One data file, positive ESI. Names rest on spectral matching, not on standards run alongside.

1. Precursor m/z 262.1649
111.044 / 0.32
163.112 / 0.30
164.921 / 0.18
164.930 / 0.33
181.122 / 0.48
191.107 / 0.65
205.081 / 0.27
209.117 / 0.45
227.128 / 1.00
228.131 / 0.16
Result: Likely formula C12H20O5 ([M+NH4]+, ion C12H24NO5+). Confidence 0.94. Elutes at 196 s.
Peaks: 111.044 C6H7O2+; 163.112 C11H15O+; 181.122 C11H17O2+; 191.107 C12H15O2+; 209.117 C12H17O3+; 227.128 C12H19O4+
Candidates for C12H20O5 [M+NH4]+, with the chance of each: 0.30 4-Oxododecanedioic acid, O=C(O)CCCCCCCC(=O)CCC(=O)O; 0.04 6-Oxododecanedioic acid, O=C(O)CCCCCC(=O)CCCCC(=O)O; 0.66 none of these

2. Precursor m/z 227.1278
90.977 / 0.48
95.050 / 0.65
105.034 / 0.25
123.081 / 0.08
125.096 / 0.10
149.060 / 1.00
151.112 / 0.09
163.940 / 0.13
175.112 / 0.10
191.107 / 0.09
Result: Composition C12H19O4+; not identified further. May be an in-source fragment. Confidence 0.99. Elutes at 196 s.
Peaks: 95.050 C6H7O+; 105.034 C7H5O+; 123.081 C8H11O+; 125.096 C8H13O+; 149.060 C9H9O2+; 151.112 C10H15O+; 191.107 C12H15O2+

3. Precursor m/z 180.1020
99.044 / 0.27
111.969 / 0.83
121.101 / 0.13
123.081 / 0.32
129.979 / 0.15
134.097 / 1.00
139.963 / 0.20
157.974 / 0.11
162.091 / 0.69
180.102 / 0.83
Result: Likely formula C10H13NO2 ([M+H]+, ion C10H14NO2+). Confidence 0.94. Elutes at 198 s.
Peaks: 99.044 C5H7O2+; 121.101 C9H13+; 123.081 C8H11O+; 134.097 C9H12N+; 162.091 C10H12NO+; 180.102 precursor

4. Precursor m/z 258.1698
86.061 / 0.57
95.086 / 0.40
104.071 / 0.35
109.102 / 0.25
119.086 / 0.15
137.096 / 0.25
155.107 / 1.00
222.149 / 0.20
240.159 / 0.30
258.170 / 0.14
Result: Likely formula C13H23NO4 ([M+H]+, ion C13H24NO4+). Confidence 0.88. Elutes at 199 s.
Peaks: 86.061 C4H8NO+; 95.086 C7H11+; 104.071 C4H10NO2+; 109.102 C8H13+; 119.086 C9H11+; 137.096 C9H13O+; 155.107 C9H15O2+; 222.149 C13H20NO2+; 240.159 C13H22NO3+; 258.170 precursor

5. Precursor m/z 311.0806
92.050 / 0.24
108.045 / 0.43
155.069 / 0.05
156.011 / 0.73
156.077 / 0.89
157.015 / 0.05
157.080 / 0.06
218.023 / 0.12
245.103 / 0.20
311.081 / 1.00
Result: Neutral formula C12H14N4O4S ([M+H]+); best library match Sulfadimethoxine, SMILES COc1cc(NS(=O)(=O)c2ccc(N)cc2)nc(OC)n1. Could also be Sulfadoxine (COc1ncnc(NS(=O)(=O)c2ccc(N)cc2)c1OC). Compound class: Benzenoids > Benzene and substituted derivatives. Elutes at 203 s.
Peaks: 92.050 C6H6N+; 108.045 C6H6NO+; 156.011 C6H6NO2S+; 156.077 C6H10N3O2+; 218.023 C6H8N3O4S+; 245.103 C12H13N4O2+; 311.081 precursor

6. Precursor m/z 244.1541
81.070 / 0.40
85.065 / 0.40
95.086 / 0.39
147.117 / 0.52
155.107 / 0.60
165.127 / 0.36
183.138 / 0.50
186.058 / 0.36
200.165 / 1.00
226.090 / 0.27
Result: Composition C12H22NO4+; not identified further. Confidence 0.97. Elutes at 204 s.
Peaks: 81.070 C6H9+; 85.065 C5H9O+; 95.086 C7H11+; 147.117 C11H15+; 155.107 C9H15O2+; 165.127 C11H17O+; 183.138 C11H19O2+; 200.165 C11H22NO2+

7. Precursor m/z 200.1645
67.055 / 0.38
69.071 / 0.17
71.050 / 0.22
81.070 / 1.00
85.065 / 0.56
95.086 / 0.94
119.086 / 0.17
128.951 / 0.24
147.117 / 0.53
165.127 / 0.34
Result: Composition C11H22NO2+; not identified further. Confidence 0.96. Elutes at 204 s.
Peaks: 67.055 C5H7+; 69.071 C5H9+; 71.050 C4H7O+; 81.070 C6H9+; 85.065 C5H9O+; 95.086 C7H11+; 119.086 C9H11+; 147.117 C11H15+; 165.127 C11H17O+

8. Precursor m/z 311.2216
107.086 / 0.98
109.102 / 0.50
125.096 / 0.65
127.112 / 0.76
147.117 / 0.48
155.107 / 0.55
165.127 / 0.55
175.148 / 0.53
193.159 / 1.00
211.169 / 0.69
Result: Composition C18H31O4+; not identified further. Confidence 1.00. Elutes at 210 s.
Peaks: 107.086 C8H11+; 109.102 C8H13+; 125.096 C8H13O+; 127.112 C8H15O+; 147.117 C11H15+; 155.107 C9H15O2+; 165.127 C11H17O+; 175.148 C13H19+; 193.159 C13H21O+; 211.169 C13H23O2+

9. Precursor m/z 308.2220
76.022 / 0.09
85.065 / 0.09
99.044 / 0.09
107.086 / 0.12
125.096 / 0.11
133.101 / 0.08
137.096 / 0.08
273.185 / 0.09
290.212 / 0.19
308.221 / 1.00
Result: Composition C18H30NO3+; not identified further. Confidence 0.97. Elutes at 210 s.
Peaks: 85.065 C5H9O+; 99.044 C5H7O2+; 107.086 C8H11+; 125.096 C8H13O+; 133.101 C10H13+; 137.096 C9H13O+; 273.185 C18H25O2+; 290.212 C18H28NO2+; 308.221 precursor

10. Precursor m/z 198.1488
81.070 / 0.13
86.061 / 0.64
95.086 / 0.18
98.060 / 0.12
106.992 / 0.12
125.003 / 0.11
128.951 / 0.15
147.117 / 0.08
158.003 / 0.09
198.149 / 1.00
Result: Composition C11H20NO2+; not identified further. Confidence 0.99. Elutes at 212 s.
Peaks: 81.070 C6H9+; 86.061 C4H8NO+; 95.086 C7H11+; 98.060 C5H8NO+; 198.149 precursor

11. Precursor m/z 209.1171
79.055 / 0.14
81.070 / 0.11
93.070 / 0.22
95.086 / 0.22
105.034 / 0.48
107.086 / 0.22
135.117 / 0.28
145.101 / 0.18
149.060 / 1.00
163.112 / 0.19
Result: Composition C12H17O3+; not identified further. Confidence 1.00. Elutes at 213 s.
Peaks: 79.055 C6H7+; 81.070 C6H9+; 93.070 C7H9+; 95.086 C7H11+; 105.034 C7H5O+; 107.086 C8H11+; 135.117 C10H15+; 145.101 C11H13+; 149.060 C9H9O2+; 163.112 C11H15O+

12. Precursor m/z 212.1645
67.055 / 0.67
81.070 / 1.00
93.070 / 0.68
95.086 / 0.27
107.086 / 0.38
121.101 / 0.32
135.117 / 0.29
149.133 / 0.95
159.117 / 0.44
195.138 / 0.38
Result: Composition C12H22NO2+; not identified further. Confidence 1.00. Elutes at 216 s.
Peaks: 67.055 C5H7+; 81.070 C6H9+; 93.070 C7H9+; 95.086 C7H11+; 107.086 C8H11+; 121.101 C9H13+; 135.117 C10H15+; 149.133 C11H17+; 159.117 C12H15+; 195.138 C12H19O2+

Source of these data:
Species: Homo sapiens
Instrument: Q Exactive
Study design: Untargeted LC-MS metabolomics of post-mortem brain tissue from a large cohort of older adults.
Sample metadata: material: brain tissue
Project: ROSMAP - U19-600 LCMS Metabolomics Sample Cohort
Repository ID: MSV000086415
